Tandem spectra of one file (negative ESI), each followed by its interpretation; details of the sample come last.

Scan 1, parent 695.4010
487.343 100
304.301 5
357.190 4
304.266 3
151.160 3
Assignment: Ion formula C37H59O12-; adduct and structure open. (p = 0.90).
Possible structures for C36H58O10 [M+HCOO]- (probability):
Pedunculoside, CC1CCC2(C(=O)OC3OC(CO)C(O)C(O)C3O)CCC3(C)C(=CCC4C5(C)CCC(O)C(C)(CO)C5CCC43C)C2C1(C)O (0.13)
Rosamultin, CC1CCC2(C(=O)OC3OC(CO)C(O)C(O)C3O)CCC3(C)C(=CCC4C5(C)CC(O)C(O)C(C)(C)C5CCC43C)C2C1(C)O (0.04)
not listed (0.83)

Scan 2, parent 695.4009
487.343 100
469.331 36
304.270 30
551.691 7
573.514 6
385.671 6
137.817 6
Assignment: C37H59O12-; most likely C36H58O10 as [M+HCOO]-. No structure assigned. (p = 0.94).
Possible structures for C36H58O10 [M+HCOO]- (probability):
Pedunculoside, CC1CCC2(C(=O)OC3OC(CO)C(O)C(O)C3O)CCC3(C)C(=CCC4C5(C)CCC(O)C(C)(CO)C5CCC43C)C2C1(C)O (0.19)
Rosamultin, CC1CCC2(C(=O)OC3OC(CO)C(O)C(O)C3O)CCC3(C)C(=CCC4C5(C)CC(O)C(O)C(C)(C)C5CCC43C)C2C1(C)O (0.09)
not listed (0.72)

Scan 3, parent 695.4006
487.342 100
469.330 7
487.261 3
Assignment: C37H59O12-; most likely C36H58O10 as [M+HCOO]-. No structure assigned. (p = 0.98).
Possible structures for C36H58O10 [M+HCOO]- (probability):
Pedunculoside, CC1CCC2(C(=O)OC3OC(CO)C(O)C(O)C3O)CCC3(C)C(=CCC4C5(C)CCC(O)C(C)(CO)C5CCC43C)C2C1(C)O (0.19)
Rosamultin, CC1CCC2(C(=O)OC3OC(CO)C(O)C(O)C3O)CCC3(C)C(=CCC4C5(C)CC(O)C(O)C(C)(C)C5CCC43C)C2C1(C)O (0.09)
not listed (0.72)

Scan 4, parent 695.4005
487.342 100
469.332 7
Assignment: C37H59O12-; most likely C36H58O10 as [M+HCOO]-. No structure assigned. (p = 0.98).
Possible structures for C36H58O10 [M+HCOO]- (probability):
Pedunculoside, CC1CCC2(C(=O)OC3OC(CO)C(O)C(O)C3O)CCC3(C)C(=CCC4C5(C)CCC(O)C(C)(CO)C5CCC43C)C2C1(C)O (0.19)
Rosamultin, CC1CCC2(C(=O)OC3OC(CO)C(O)C(O)C3O)CCC3(C)C(=CCC4C5(C)CC(O)C(O)C(C)(C)C5CCC43C)C2C1(C)O (0.09)
not listed (0.72)

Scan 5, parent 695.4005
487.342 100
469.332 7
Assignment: C37H59O12-; most likely C36H58O10 as [M+HCOO]-. No structure assigned. (p = 0.98).
Possible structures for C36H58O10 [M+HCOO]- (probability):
Pedunculoside, CC1CCC2(C(=O)OC3OC(CO)C(O)C(O)C3O)CCC3(C)C(=CCC4C5(C)CCC(O)C(C)(CO)C5CCC43C)C2C1(C)O (0.19)
Rosamultin, CC1CCC2(C(=O)OC3OC(CO)C(O)C(O)C3O)CCC3(C)C(=CCC4C5(C)CC(O)C(O)C(C)(C)C5CCC43C)C2C1(C)O (0.09)
not listed (0.72)

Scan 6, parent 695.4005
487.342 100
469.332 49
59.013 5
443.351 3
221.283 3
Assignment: C37H59O12-; most likely C36H58O10 as [M+HCOO]-. No structure assigned. (p = 0.96).
Possible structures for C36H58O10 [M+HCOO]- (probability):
Pedunculoside, CC1CCC2(C(=O)OC3OC(CO)C(O)C(O)C3O)CCC3(C)C(=CCC4C5(C)CCC(O)C(C)(CO)C5CCC43C)C2C1(C)O (0.19)
Rosamultin, CC1CCC2(C(=O)OC3OC(CO)C(O)C(O)C3O)CCC3(C)C(=CCC4C5(C)CC(O)C(O)C(C)(C)C5CCC43C)C2C1(C)O (0.09)
not listed (0.72)

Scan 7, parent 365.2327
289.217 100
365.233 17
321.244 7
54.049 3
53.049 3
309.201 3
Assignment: Ion formula C21H33O5-; adduct and structure open. (p = 0.92).
Possible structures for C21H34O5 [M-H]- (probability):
[2-hydroxy-3-(1-methoxytridecyl)phenyl] hydrogen carbonate, CCCCCCCCCCCCC(OC)c1cccc(OC(=O)O)c1O (0.14)
not listed (0.86)

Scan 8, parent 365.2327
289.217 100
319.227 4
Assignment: Ion formula C21H33O5-; adduct and structure open. Class: Prenol lipids. (p = 1.00).
Possible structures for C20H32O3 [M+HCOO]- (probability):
CC12CCC3C(CCC4CC(=O)C(CO)CC43C)C1CCC2O (0.22)
not listed (0.78)

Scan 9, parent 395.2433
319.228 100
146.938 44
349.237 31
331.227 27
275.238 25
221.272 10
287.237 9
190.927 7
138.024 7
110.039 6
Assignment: Ion formula C22H35O6-; adduct and structure open. (p = 1.00).

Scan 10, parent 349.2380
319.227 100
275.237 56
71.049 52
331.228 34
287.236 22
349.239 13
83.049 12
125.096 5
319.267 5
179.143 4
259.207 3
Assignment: C21H33O4-; most likely C21H34O4 as [M-H]-. No structure assigned. (p = 0.99).

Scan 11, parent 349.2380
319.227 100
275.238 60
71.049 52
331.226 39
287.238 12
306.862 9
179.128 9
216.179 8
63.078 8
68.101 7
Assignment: C21H33O4-; most likely C21H34O4 as [M-H]-. No structure assigned. (p = 0.97).
